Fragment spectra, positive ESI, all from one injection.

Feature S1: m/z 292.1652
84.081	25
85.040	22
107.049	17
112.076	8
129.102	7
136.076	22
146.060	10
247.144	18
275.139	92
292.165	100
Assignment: Composition C15H22N3O3+; not identified further. Class: Carboxylic acids and derivatives. (p = 0.99). RT = 0.6 min.
Assigned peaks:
  m/z 84.081 C5H10N+
  m/z 85.040 C3H5N2O+
  m/z 107.049 C7H7O+
  m/z 112.076 C6H10NO+
  m/z 129.102 C6H13N2O+
  m/z 136.076 C8H10NO+
  m/z 146.060 C9H8NO+
  m/z 247.144 C14H19N2O2+ loss of CH3NO
  m/z 275.139 C15H19N2O3+ loss of NH3
  m/z 292.165 precursor

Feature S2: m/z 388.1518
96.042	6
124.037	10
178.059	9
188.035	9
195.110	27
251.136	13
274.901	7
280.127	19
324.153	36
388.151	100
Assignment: C14H27N3NaO6S+; most likely C14H27N3O6S as [M+Na]+. No structure assigned. Class: Polypeptides. (p = 0.96). RT = 0.5 min.
Assigned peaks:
  m/z 96.042 C3H7NNaO+
  m/z 124.037 C4H7NNaO2+
  m/z 178.059 C6H9N3NaO2+
  m/z 195.110 C8H16N2NaO2+
  m/z 251.136 C11H20N2NaO3+
  m/z 280.127 C11H19N3NaO4+
  m/z 324.153 C13H23N3NaO5+ loss of CH4OS
  m/z 388.151 precursor
Structure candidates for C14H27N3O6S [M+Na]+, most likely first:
  CC(C)C(NC(=O)C(N)C(C)O)C(=O)NC(CCS(C)=O)C(=O)O (in silico): 0.13
  CC(C)C(N)C(=O)NC(C(=O)NC(CCS(C)=O)C(=O)O)C(C)O (in silico): 0.07
  something else: 0.80

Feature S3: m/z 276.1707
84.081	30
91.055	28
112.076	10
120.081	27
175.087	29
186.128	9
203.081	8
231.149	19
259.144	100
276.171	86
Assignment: C15H22N3O2+; most likely C15H21N3O2 as [M+H]+. No structure assigned. Class: Carboxylic acids and derivatives. (p = 0.97). RT = 0.8 min.
Assigned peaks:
  m/z 84.081 C5H10N+
  m/z 91.055 C7H7+
  m/z 112.076 C6H10NO+
  m/z 120.081 C8H10N+
  m/z 175.087 C10H11N2O+
  m/z 186.128 C13H16N+ loss of C2H6N2O2
  m/z 203.081 C11H11N2O2+ loss of C4H11N
  m/z 231.149 C14H19N2O+ loss of CH3NO
  m/z 259.144 C15H19N2O2+ loss of NH3
  m/z 276.171 precursor
Structure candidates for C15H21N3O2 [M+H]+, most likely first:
  3-(4-aminobutyl)-6-benzylpiperazine-2,5-dione, NCCCCC1NC(=O)C(Cc2ccccc2)NC1=O: 0.17
  CC(C)(N)CC1NC(=O)C(Cc2ccccc2)NC1=O (in silico): 0.05
  something else: 0.78

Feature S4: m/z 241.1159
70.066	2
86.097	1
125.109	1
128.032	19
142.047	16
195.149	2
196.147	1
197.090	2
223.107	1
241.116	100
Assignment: C9H18N2NaO4+; most likely C9H18N2O4 as [M+Na]+. No structure assigned. Class: Carboxylic acids and derivatives. (p = 0.98). RT = 0.8 min.
Assigned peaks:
  m/z 70.066 C4H8N+
  m/z 86.097 C5H12N+
  m/z 128.032 C3H7NNaO3+
  m/z 142.047 C4H9NNaO3+ loss of C5H9NO
  m/z 197.090 C7H14N2NaO3+ loss of C2H4O
  m/z 241.116 precursor

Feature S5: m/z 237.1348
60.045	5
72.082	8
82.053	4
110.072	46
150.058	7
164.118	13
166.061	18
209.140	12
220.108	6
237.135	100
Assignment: Composition C11H17N4O2+; not identified further. Class: Carboxylic acids and derivatives. (p = 1.00). RT = 0.5 min.
Assigned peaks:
  m/z 60.045 C2H6NO+
  m/z 72.082 C4H10N+
  m/z 110.072 C5H8N3+
  m/z 164.118 C9H14N3+ loss of C2H3NO2
  m/z 166.061 C7H8N3O2+ loss of C4H9N
  m/z 209.140 C10H17N4O+ loss of CO
  m/z 220.108 C11H14N3O2+ loss of NH3
  m/z 237.135 precursor

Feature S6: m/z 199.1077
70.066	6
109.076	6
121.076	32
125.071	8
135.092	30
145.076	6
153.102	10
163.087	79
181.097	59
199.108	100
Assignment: C9H15N2O3+; most likely C9H14N2O3 as [M+H]+. No structure assigned. Class: Diazines. (p = 0.99). RT = 0.7 min.
Assigned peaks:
  m/z 70.066 C4H8N+
  m/z 109.076 C6H9N2+ loss of C3H6O3
  m/z 121.076 C7H9N2+ loss of C2H6O3
  m/z 125.071 C6H9N2O+ loss of C3H6O2
  m/z 135.092 C8H11N2+ loss of CH2O2 + H2O
  m/z 145.076 C9H9N2+ loss of 3 H2O
  m/z 153.102 C8H13N2O+ loss of CH2O2
  m/z 163.087 C9H11N2O+ loss of 2 H2O
  m/z 181.097 C9H13N2O2+ loss of H2O
  m/z 199.108 precursor
Structure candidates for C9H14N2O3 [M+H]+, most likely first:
  2-Methyl-3-(2',3',4'-trihydroxybutyl)pyrazine, Cc1nccnc1CC(O)C(O)CO: 0.26
  4-(6-methylpyrazin-2-yl)butane-1,2,3-triol, Cc1cncc(CC(O)C(O)CO)n1: 0.22
  something else: 0.52

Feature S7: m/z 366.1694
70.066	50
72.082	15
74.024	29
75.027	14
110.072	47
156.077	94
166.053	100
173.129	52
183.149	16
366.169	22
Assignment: C14H28N3O6S+; most likely C14H27N3O6S as [M+H]+. No structure assigned. Class: Polypeptides. (p = 0.99). RT = 0.5 min.
Assigned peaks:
  m/z 70.066 C4H8N+
  m/z 72.082 C4H10N+
  m/z 74.024 C2H4NO2+
  m/z 110.072 C5H8N3+
  m/z 156.077 C6H10N3O2+
  m/z 166.053 C5H12NO3S+
  m/z 173.129 C8H17N2O2+
  m/z 183.149 C10H19N2O+
  m/z 366.169 precursor
Structure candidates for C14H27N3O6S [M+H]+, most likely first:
  CC(C)C(NC(=O)C(N)C(C)O)C(=O)NC(CCS(C)=O)C(=O)O (in silico): 0.18
  something else: 0.82

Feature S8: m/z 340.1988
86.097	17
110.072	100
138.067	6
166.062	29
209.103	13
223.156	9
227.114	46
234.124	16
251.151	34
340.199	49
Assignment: Level 3: related to the [M+H]+ ion of Histidinyl-Isoleucine, CCC(C)C(NC(=O)C(N)Cc1cnc[nH]1)C(=O)O, with +C3H5NO (+71.0371 Da). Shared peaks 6, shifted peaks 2. That gives C15H25N5O4 ([M+H]+). The scaffold is a hypothesis. RT = 0.6 min.
Assigned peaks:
  m/z 86.097 C5H12N+
  m/z 110.072 C5H8N3+
  m/z 138.067 C6H8N3O+
  m/z 166.062 C7H8N3O2+
  m/z 209.103 C9H13N4O2+
  m/z 223.156 C11H19N4O+
  m/z 227.114 C9H15N4O3+
  m/z 251.151 C12H19N4O2+ loss of C3H7NO2
  m/z 340.199 precursor

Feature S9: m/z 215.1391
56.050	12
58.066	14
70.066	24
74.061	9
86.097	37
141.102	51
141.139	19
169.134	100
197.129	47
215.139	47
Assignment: C10H19N2O3+; most likely C10H18N2O3 as [M+H]+. No structure assigned. (p = 0.99). RT = 0.9 min.
Assigned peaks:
  m/z 56.050 C3H6N+
  m/z 58.066 C3H8N+
  m/z 70.066 C4H8N+
  m/z 74.061 C3H8NO+
  m/z 86.097 C5H12N+
  m/z 141.102 C7H13N2O+ loss of C3H6O2
  m/z 141.139 C8H17N2+ loss of C2H2O3
  m/z 169.134 C9H17N2O+ loss of CH2O2
  m/z 197.129 C10H17N2O2+ loss of H2O
  m/z 215.139 precursor
Structure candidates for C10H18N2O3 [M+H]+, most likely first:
  CC(C)CC1NC(=O)C(C(C)O)NC1=O: 0.23
  3-butan-2-yl-6-(1-hydroxyethyl)piperazine-2,5-dione, CCC(C)C1NC(=O)C(C(C)O)NC1=O (in silico): 0.10
  CC(C)CC1NC(C(C)C(=O)O)NC1=O: 0.03
  something else: 0.64

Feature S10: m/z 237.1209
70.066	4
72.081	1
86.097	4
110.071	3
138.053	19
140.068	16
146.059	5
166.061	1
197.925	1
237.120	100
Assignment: C10H18N2NaO3+; most likely C10H18N2O3 as [M+Na]+. No structure assigned. Class: Carboxylic acids and derivatives. (p = 0.97). RT = 0.6 min.
Assigned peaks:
  m/z 70.066 C4H8N+
  m/z 72.081 C4H10N+
  m/z 86.097 C5H12N+
  m/z 138.053 C5H9NNaO2+ loss of C5H9NO
  m/z 140.068 C5H11NNaO2+ loss of C5H7NO
  m/z 146.059 C9H8NO+ loss of CH10NNaO2
  m/z 237.120 precursor
Structure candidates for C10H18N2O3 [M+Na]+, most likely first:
  H-Pro-Val-OH, CC(C)C(NC(=O)C1CCCN1)C(=O)O: 0.10
  Valylproline, CC(C)C(N)C(=O)N1CCCC1C(=O)O: 0.09
  something else: 0.81

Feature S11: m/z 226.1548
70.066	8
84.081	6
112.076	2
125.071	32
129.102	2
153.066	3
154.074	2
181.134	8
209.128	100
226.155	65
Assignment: C11H20N3O2+; most likely C11H19N3O2 as [M+H]+. No structure assigned. Class: Carboxylic acids and derivatives. (p = 0.82). RT = 0.5 min.
Assigned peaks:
  m/z 70.066 C4H8N+
  m/z 84.081 C5H10N+
  m/z 125.071 C6H9N2O+
  m/z 181.134 C10H17N2O+ loss of CH3NO
  m/z 209.128 C11H17N2O2+ loss of NH3
  m/z 226.155 precursor
Structure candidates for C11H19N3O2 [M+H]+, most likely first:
  NCCCCC1NC(=O)C2CCCN2C1=O: 0.30
  something else: 0.70

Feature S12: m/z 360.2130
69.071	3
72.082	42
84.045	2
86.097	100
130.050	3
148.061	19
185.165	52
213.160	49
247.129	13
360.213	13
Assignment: C16H30N3O6+; most likely C16H29N3O6 as [M+H]+. No structure assigned. Class: Polypeptides. (p = 0.99). RT = 0.8 min.
Assigned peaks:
  m/z 72.082 C4H10N+
  m/z 86.097 C5H12N+
  m/z 148.061 C5H10NO4+
  m/z 185.165 C10H21N2O+
  m/z 213.160 C11H21N2O2+
  m/z 247.129 C10H19N2O5+
  m/z 360.213 precursor
Structure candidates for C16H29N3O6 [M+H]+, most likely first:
  Ile-Val-Glu, CCC(C)C(N)C(=O)NC(C(=O)NC(CCC(=O)O)C(=O)O)C(C)C: 0.48
  Leu-Val-Glu, CC(C)CC(N)C(=O)NC(C(=O)NC(CCC(=O)O)C(=O)O)C(C)C: 0.06
  Val-Ile-Glu, CCC(C)C(NC(=O)C(N)C(C)C)C(=O)NC(CCC(=O)O)C(=O)O: 0.04
  something else: 0.42

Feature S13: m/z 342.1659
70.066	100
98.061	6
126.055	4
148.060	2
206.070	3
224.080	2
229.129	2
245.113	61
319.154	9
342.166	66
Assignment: C15H24N3O6+; most likely C15H23N3O6 as [M+H]+. No structure assigned. (p = 1.00). RT = 0.5 min.
Assigned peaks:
  m/z 70.066 C4H8N+
  m/z 98.061 C5H8NO+
  m/z 126.055 C6H8NO2+
  m/z 245.113 C10H17N2O5+ loss of C5H7NO
  m/z 342.166 precursor
Structure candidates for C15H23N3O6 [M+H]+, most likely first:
  Pro-Pro-Glu, O=C(O)CCC(NC(=O)C1CCCN1C(=O)C1CCCN1)C(=O)O: 0.46
  something else: 0.54

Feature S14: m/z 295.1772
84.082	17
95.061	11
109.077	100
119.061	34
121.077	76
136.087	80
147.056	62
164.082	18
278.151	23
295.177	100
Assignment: C14H23N4O3+; most likely C14H22N4O3 as [M+H]+. No structure assigned. Class: Carboxylic acids and derivatives. (p = 0.93). RT = 0.6 min.
Assigned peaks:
  m/z 84.082 C5H10N+
  m/z 95.061 C5H7N2+
  m/z 109.077 C6H9N2+
  m/z 119.061 C7H7N2+
  m/z 121.077 C7H9N2+
  m/z 136.087 C7H10N3+
  m/z 147.056 C8H7N2O+
  m/z 164.082 C8H10N3O+
  m/z 278.151 C14H20N3O3+ loss of NH3
  m/z 295.177 precursor

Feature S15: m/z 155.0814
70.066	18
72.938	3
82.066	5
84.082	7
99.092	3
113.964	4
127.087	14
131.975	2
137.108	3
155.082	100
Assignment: Composition C7H11N2O2+; not identified further. Class: Carboxylic acids and derivatives. May be an in-source fragment. (p = 1.00). RT = 0.6 min.
Assigned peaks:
  m/z 70.066 C4H8N+ loss of C3H3NO2
  m/z 82.066 C5H8N+ loss of C2H3NO2
  m/z 84.082 C5H10N+ loss of C2HNO2
  m/z 99.092 C5H11N2+ loss of C2O2
  m/z 127.087 C6H11N2O+ loss of CO
  m/z 155.082 precursor

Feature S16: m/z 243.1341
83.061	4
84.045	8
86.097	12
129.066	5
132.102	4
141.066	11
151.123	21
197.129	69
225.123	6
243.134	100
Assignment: C11H19N2O4+; most likely C11H18N2O4 as [M+H]+. No structure assigned. Class: Carboxylic acids and derivatives. (p = 0.95). RT = 0.8 min.
Assigned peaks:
  m/z 83.061 C4H7N2+
  m/z 84.045 C4H6NO+
  m/z 86.097 C5H12N+
  m/z 129.066 C5H9N2O2+
  m/z 132.102 C6H14NO2+
  m/z 141.066 C6H9N2O2+
  m/z 151.123 C9H15N2+ loss of C2H4O4
  m/z 197.129 C10H17N2O2+ loss of CH2O2
  m/z 225.123 C11H17N2O3+ loss of H2O
  m/z 243.134 precursor

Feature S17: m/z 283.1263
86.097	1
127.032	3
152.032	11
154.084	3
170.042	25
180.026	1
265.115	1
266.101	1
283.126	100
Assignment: C11H20N2NaO5+; most likely C11H20N2O5 as [M+Na]+. No structure assigned. Class: Carboxylic acids and derivatives. (p = 0.99). RT = 0.5 min.
Assigned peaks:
  m/z 152.032 C5H7NNaO3+
  m/z 154.084 C6H13NNaO2+
  m/z 170.042 C5H9NNaO4+
  m/z 283.126 precursor
Structure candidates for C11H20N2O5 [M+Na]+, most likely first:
  gamma-Glutamylleucine, CC(C)CC(NC(=O)CCC(N)C(=O)O)C(=O)O: 0.13
  gamma-Glu-Ile, CCC(C)C(NC(=O)CCC(N)C(=O)O)C(=O)O: 0.05
  Leu-Glu, CC(C)CC(N)C(=O)NC(CCC(=O)O)C(=O)O: 0.04
  Glu-Leu, CC(C)CC(NC(=O)C(N)CCC(=O)O)C(=O)O: 0.03
  something else: 0.75

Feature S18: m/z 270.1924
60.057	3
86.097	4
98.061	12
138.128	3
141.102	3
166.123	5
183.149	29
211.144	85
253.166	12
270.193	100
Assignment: C12H24N5O2+; most likely C12H23N5O2 as [M+H]+. No structure assigned. Class: Carboxylic acids and derivatives. (p = 0.99). RT = 0.9 min.
Assigned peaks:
  m/z 86.097 C5H12N+
  m/z 98.061 C5H8NO+
  m/z 166.123 C10H16NO+
  m/z 183.149 C10H19N2O+ loss of C2H5N3O
  m/z 211.144 C11H19N2O2+ loss of CH5N3
  m/z 253.166 C12H21N4O2+ loss of NH3
  m/z 270.193 precursor
Structure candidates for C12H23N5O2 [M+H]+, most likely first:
  cyclo(L-Leu-Arg), CC(C)CC1NC(=O)C(CCCNC(=N)N)NC1=O: 0.44
  CCC(C)C1NC(=O)C(CCCNC(=N)N)NC1=O (in silico): 0.07
  something else: 0.49

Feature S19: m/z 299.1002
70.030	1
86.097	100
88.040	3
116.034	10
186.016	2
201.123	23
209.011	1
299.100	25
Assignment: C9H20N2O7P+; most likely C9H19N2O7P as [M+H]+. No structure assigned. Class: Carboxylic acids and derivatives. (p = 0.97). RT = 0.5 min.
Assigned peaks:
  m/z 86.097 C5H12N+
  m/z 116.034 C4H6NO3+
  m/z 201.123 C9H17N2O3+ loss of H3PO4
  m/z 299.100 precursor
Structure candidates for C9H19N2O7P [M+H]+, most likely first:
  CCC(C)C(N)C(=O)NC(COP(=O)(O)O)C(=O)O (in silico): 0.19
  CC(C)CC(N)C(=O)NC(COP(=O)(O)O)C(=O)O (in silico): 0.04
  something else: 0.77

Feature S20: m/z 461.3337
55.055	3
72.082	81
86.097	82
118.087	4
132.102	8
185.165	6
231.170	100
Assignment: Composition C22H45N4O6+; not identified further. Class: Carboxylic acids and derivatives. (p = 0.98). RT = 1.0 min.
Assigned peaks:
  m/z 72.082 C4H10N+
  m/z 86.097 C5H12N+
  m/z 132.102 C6H14NO2+
  m/z 185.165 C10H21N2O+
  m/z 231.170 C11H23N2O3+

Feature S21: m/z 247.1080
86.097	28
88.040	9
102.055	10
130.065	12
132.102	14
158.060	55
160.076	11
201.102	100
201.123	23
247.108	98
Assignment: C13H15N2O3+; most likely C13H14N2O3 as [M+H]+. No structure assigned. Class: Carboxylic acids and derivatives. (p = 0.93). RT = 0.9 min.
Assigned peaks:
  m/z 88.040 C3H6NO2+
  m/z 102.055 C4H8NO2+
  m/z 130.065 C9H8N+
  m/z 158.060 C10H8NO+ loss of C3H7NO2
  m/z 160.076 C10H10NO+ loss of C3H5NO2
  m/z 201.102 C12H13N2O+ loss of CH2O2
  m/z 247.108 precursor
Structure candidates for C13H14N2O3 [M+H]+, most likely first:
  CC1NC(C(=O)O)CC12C(=O)Nc1ccccc12 (in silico): 0.13
  something else: 0.87

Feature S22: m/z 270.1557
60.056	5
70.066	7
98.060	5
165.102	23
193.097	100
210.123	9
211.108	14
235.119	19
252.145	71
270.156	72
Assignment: C11H20N5O3+; most likely C11H19N5O3 as [M+H]+. No structure assigned. (p = 0.92). RT = 0.6 min.
Assigned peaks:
  m/z 70.066 C4H8N+
  m/z 98.060 C5H8NO+
  m/z 165.102 C9H13N2O+
  m/z 193.097 C10H13N2O2+ loss of CH7N3O
  m/z 210.123 C10H16N3O2+ loss of CH4N2O
  m/z 211.108 C10H15N2O3+ loss of CH5N3
  m/z 235.119 C11H15N4O2+ loss of H2O + NH3
  m/z 252.145 C11H18N5O2+ loss of H2O
  m/z 270.156 precursor
Structure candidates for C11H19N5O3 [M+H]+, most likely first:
  N=C(N)NCCCC1NC(=O)C2(O)CCCN2C1=O (in silico): 0.16
  N=C(N)NCCCC1(O)NC(=O)C2CCCN2C1=O (in silico): 0.03
  something else: 0.81

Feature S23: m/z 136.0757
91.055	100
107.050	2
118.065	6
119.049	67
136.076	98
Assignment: Composition C8H10NO+; not identified further. May be an in-source fragment. (p = 1.00). RT = 0.4 min.
Assigned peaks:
  m/z 91.055 C7H7+ loss of CH3NO
  m/z 118.065 C8H8N+ loss of H2O
  m/z 119.049 C8H7O+ loss of NH3
  m/z 136.076 precursor

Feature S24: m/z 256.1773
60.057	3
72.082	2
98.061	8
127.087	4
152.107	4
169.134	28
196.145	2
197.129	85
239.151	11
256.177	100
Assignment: C11H22N5O2+; most likely C11H21N5O2 as [M+H]+. No structure assigned. Class: Carboxylic acids and derivatives. (p = 0.97). RT = 0.7 min.
Assigned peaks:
  m/z 98.061 C5H8NO+
  m/z 127.087 C6H11N2O+
  m/z 152.107 C9H14NO+
  m/z 169.134 C9H17N2O+ loss of C2H5N3O
  m/z 197.129 C10H17N2O2+ loss of CH5N3
  m/z 239.151 C11H19N4O2+ loss of NH3
  m/z 256.177 precursor
Structure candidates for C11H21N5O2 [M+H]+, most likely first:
  CC(C)C1NC(=O)C(CCCNC(=N)N)NC1=O (in silico): 0.18
  something else: 0.82

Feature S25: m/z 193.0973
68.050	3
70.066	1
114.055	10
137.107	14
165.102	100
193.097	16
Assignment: Composition C10H13N2O2+; not identified further. (p = 0.99). RT = 0.8 min.
Assigned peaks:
  m/z 114.055 C5H8NO2+ loss of C5H5N
  m/z 137.107 C8H13N2+ loss of C2O2
  m/z 165.102 C9H13N2O+ loss of CO
  m/z 193.097 precursor
Structure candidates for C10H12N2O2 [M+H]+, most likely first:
  O=C1C2CCCN2C(=O)C2=CCCN12 (in silico): 0.11
  something else: 0.89

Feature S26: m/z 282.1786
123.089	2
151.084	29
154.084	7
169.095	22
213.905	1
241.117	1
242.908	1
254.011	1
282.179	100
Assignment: C12H25N3NaO3+; most likely C12H25N3O3 as [M+Na]+. No structure assigned. Class: Carboxylic acids and derivatives. (p = 0.99). RT = 0.4 min.
Assigned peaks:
  m/z 123.089 C5H12N2Na+
  m/z 151.084 C6H12N2NaO+
  m/z 154.084 C6H13NNaO2+
  m/z 169.095 C6H14N2NaO2+
  m/z 282.179 precursor

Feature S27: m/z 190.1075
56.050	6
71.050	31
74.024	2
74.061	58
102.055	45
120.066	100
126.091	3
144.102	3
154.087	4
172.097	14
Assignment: Composition C8H16NO4+; not identified further. Class: Carboxylic acids and derivatives. (p = 1.00). RT = 0.7 min.
Assigned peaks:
  m/z 56.050 C3H6N+
  m/z 71.050 C4H7O+
  m/z 74.061 C3H8NO+
  m/z 102.055 C4H8NO2+ loss of C4H8O2
  m/z 120.066 C4H10NO3+ loss of C4H6O
  m/z 172.097 C8H14NO3+ loss of H2O

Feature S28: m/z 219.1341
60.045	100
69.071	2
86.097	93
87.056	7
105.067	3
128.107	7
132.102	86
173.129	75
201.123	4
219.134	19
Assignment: [M+H]+ of Serylleucine (C9H18N2O4); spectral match. CC(C)CC(NC(=O)C(N)CO)C(=O)O Regioisomers cannot be ruled out by MS2. Belongs to Organic acids and derivatives > Carboxylic acids and derivatives. RT = 0.8 min.
Assigned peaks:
  m/z 60.045 C2H6NO+
  m/z 69.071 C5H9+
  m/z 86.097 C5H12N+
  m/z 87.056 C3H7N2O+
  m/z 105.067 C3H9N2O2+
  m/z 128.107 C7H14NO+ loss of C2H5NO3
  m/z 132.102 C6H14NO2+ loss of C3H5NO2
  m/z 173.129 C8H17N2O2+ loss of CH2O2
  m/z 201.123 C9H17N2O3+ loss of H2O
  m/z 219.134 precursor

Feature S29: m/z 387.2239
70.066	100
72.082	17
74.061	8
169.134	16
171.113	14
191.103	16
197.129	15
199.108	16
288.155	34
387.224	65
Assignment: C17H31N4O6+; most likely C17H30N4O6 as [M+H]+. No structure assigned. Class: Polypeptides. (p = 1.00). RT = 0.9 min.
Assigned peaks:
  m/z 70.066 C4H8N+
  m/z 72.082 C4H10N+
  m/z 74.061 C3H8NO+
  m/z 169.134 C9H17N2O+
  m/z 171.113 C8H15N2O2+
  m/z 191.103 C7H15N2O4+
  m/z 197.129 C10H17N2O2+
  m/z 199.108 C9H15N2O3+
  m/z 288.155 C12H22N3O5+ loss of C5H9NO
  m/z 387.224 precursor
Structure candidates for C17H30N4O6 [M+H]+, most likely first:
  CC(NC(=O)C(NC(=O)C1CCCN1C(=O)C(N)C(C)C)C(C)O)C(=O)O (in silico): 0.18
  something else: 0.82

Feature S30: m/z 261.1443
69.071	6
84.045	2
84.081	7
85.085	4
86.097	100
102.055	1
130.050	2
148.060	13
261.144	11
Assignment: Leu-Glu, C11H20N2O5, [M+H]+, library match (level 2). SMILES CC(C)CC(N)C(=O)NC(CCC(=O)O)C(=O)O The spectrum does not separate it from Isoleucylglutamate (CCC(C)C(N)C(=O)NC(CCC(=O)O)C(=O)O). (Organic acids and derivatives > Carboxylic acids and derivatives). RT = 0.5 min.
Assigned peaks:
  m/z 69.071 C5H9+
  m/z 84.045 C4H6NO+
  m/z 84.081 C5H10N+
  m/z 86.097 C5H12N+
  m/z 102.055 C4H8NO2+
  m/z 130.050 C5H8NO3+
  m/z 148.060 C5H10NO4+
  m/z 261.144 precursor

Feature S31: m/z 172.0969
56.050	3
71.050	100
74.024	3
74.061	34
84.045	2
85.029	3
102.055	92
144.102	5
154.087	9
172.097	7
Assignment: C8H14NO3+; most likely C8H13NO3 as [M+H]+. No structure assigned. Class: Carboxylic acids and derivatives. (p = 0.94). RT = 0.9 min.
Assigned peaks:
  m/z 71.050 C4H7O+
  m/z 74.061 C3H8NO+ loss of C5H6O2
  m/z 102.055 C4H8NO2+ loss of C4H6O
  m/z 144.102 C7H14NO2+ loss of CO
  m/z 154.087 C8H12NO2+ loss of H2O
  m/z 172.097 precursor
Structure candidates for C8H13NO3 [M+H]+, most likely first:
  C4-homoserine lactone, CCCC(=O)NC1CCOC1=O: 0.48
  CCCC(=O)N1CCC(O)C1=O (in silico): 0.06
  CCCC(=O)NC1C(=O)OC1C (in silico): 0.04
  N-[(2R)-1,4-dioxobutan-2-yl]butanamide, CCCC(=O)NC(C=O)CC=O: 0.04
  something else: 0.38

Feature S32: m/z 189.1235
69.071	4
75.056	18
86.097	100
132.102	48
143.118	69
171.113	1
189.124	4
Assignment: C8H17N2O3+; most likely C8H16N2O3 as [M+H]+. No structure assigned. Class: Carboxylic acids and derivatives. (p = 0.98). RT = 0.8 min.
Assigned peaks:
  m/z 69.071 C5H9+
  m/z 75.056 C2H7N2O+
  m/z 86.097 C5H12N+
  m/z 132.102 C6H14NO2+ loss of C2H3NO
  m/z 143.118 C7H15N2O+ loss of CH2O2
  m/z 189.124 precursor
Structure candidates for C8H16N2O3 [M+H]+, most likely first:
  Gly-Ile, CCC(C)C(NC(=O)CN)C(=O)O: 0.16
  Gly-Leu, CC(C)CC(NC(=O)CN)C(=O)O: 0.12
  something else: 0.72

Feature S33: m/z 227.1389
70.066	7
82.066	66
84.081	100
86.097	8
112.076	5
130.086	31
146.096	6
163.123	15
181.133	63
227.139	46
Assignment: C11H19N2O3+; most likely C11H18N2O3 as [M+H]+. No structure assigned. Class: Carboxylic acids and derivatives. (p = 0.91). RT = 0.6 min.
Assigned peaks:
  m/z 70.066 C4H8N+
  m/z 82.066 C5H8N+
  m/z 84.081 C5H10N+
  m/z 86.097 C5H12N+
  m/z 112.076 C6H10NO+
  m/z 130.086 C6H12NO2+ loss of C5H7NO
  m/z 146.096 C10H12N+ loss of CH7NO3
  m/z 163.123 C10H15N2+ loss of CH2O2 + H2O
  m/z 181.133 C10H17N2O+ loss of CH2O2
  m/z 227.139 precursor
Structure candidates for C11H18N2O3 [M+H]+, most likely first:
  2-amino-6-(pent-4-ynoylamino)hexanoic acid, C#CCCC(=O)NCCCCC(N)C(=O)O: 0.16
  6-amino-2-(furan-2-ylmethylamino)hexanoic acid, NCCCCC(NCc1ccco1)C(=O)O: 0.14
  2-amino-6-(furan-2-ylmethylamino)hexanoic acid, NC(CCCCNCc1ccco1)C(=O)O: 0.08
  N6-(1-Methylcycloprop-2-enecarboxamido)lysine (CpK), CC1(C(=O)NCCCCC(N)C(=O)O)C=C1: 0.06
  something else: 0.56

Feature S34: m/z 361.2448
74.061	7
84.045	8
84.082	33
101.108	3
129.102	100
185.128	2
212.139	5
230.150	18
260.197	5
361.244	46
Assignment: C16H33N4O5+; most likely C16H32N4O5 as [M+H]+. No structure assigned. Class: Polypeptides. (p = 0.99). RT = 0.7 min.
Assigned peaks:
  m/z 74.061 C3H8NO+
  m/z 84.045 C4H6NO+
  m/z 84.082 C5H10N+
  m/z 129.102 C6H13N2O+
  m/z 212.139 C10H18N3O2+
  m/z 230.150 C10H20N3O3+
  m/z 260.197 C12H26N3O3+
  m/z 361.244 precursor
Structure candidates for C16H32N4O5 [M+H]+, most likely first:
  Thr-Lys-Leu, CC(C)CC(NC(=O)C(CCCCN)NC(=O)C(N)C(C)O)C(=O)O: 0.27
  Thr-Lys-Ile, CCC(C)C(NC(=O)C(CCCCN)NC(=O)C(N)C(C)O)C(=O)O: 0.05
  something else: 0.68

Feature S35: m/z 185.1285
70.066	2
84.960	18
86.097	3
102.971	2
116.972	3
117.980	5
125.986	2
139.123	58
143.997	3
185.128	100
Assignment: C9H17N2O2+; most likely C9H16N2O2 as [M+H]+. No structure assigned. (p = 0.97). RT = 0.7 min.
Assigned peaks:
  m/z 86.097 C5H12N+ loss of C4H5NO2
  m/z 139.123 C8H15N2+ loss of CH2O2
  m/z 185.128 precursor

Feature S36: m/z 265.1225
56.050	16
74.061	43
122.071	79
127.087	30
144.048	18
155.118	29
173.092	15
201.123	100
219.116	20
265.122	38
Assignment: Composition C10H21N2O4S+; not identified further. Class: Carboxylic acids and derivatives. (p = 1.00). RT = 0.5 min.
Assigned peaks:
  m/z 56.050 C3H6N+
  m/z 74.061 C3H8NO+
  m/z 127.087 C6H11N2O+
  m/z 144.048 C6H10NOS+
  m/z 155.118 C8H15N2O+
  m/z 173.092 C7H13N2O3+ loss of C3H8OS
  m/z 201.123 C9H17N2O3+ loss of CH4OS
  m/z 219.116 C9H19N2O2S+ loss of CH2O2
  m/z 265.122 precursor

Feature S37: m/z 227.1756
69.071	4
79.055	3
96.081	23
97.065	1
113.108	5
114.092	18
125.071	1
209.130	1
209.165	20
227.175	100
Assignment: Composition C12H23N2O2+; not identified further. (p = 0.99). RT = 0.9 min.
Assigned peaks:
  m/z 69.071 C5H9+
  m/z 79.055 C6H7+
  m/z 96.081 C6H10N+
  m/z 97.065 C6H9O+
  m/z 113.108 C6H13N2+
  m/z 114.092 C6H12NO+
  m/z 125.071 C6H9N2O+
  m/z 209.165 C12H21N2O+ loss of H2O
  m/z 227.175 precursor

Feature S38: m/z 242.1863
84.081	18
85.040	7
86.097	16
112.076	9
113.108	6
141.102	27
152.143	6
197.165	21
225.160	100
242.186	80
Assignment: C12H24N3O2+; most likely C12H23N3O2 as [M+H]+. No structure assigned. (p = 0.74). RT = 0.8 min.
Assigned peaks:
  m/z 84.081 C5H10N+
  m/z 85.040 C3H5N2O+
  m/z 86.097 C5H12N+
  m/z 112.076 C6H10NO+
  m/z 113.108 C6H13N2+
  m/z 141.102 C7H13N2O+
  m/z 152.143 C10H18N+ loss of C2H6N2O2
  m/z 197.165 C11H21N2O+ loss of CH3NO
  m/z 225.160 C12H21N2O2+ loss of NH3
  m/z 242.186 precursor
Structure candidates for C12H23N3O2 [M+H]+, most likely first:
  3-(4-aminobutyl)-6-(2-methylpropyl)piperazine-2,5-dione, CC(C)CC1NC(=O)C(CCCCN)NC1=O: 0.40
  3-(4-aminobutyl)-6-[(2S)-butan-2-yl]piperazine-2,5-dione, CCC(C)C1NC(=O)C(CCCCN)NC1=O (in silico): 0.10
  something else: 0.50

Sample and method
Mass spectrometer: Q Exactive Focus
Preparation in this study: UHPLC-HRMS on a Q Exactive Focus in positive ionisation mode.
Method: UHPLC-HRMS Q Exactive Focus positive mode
Run type: pooled QC
Study: PA M1 PA14 dataset workshop material
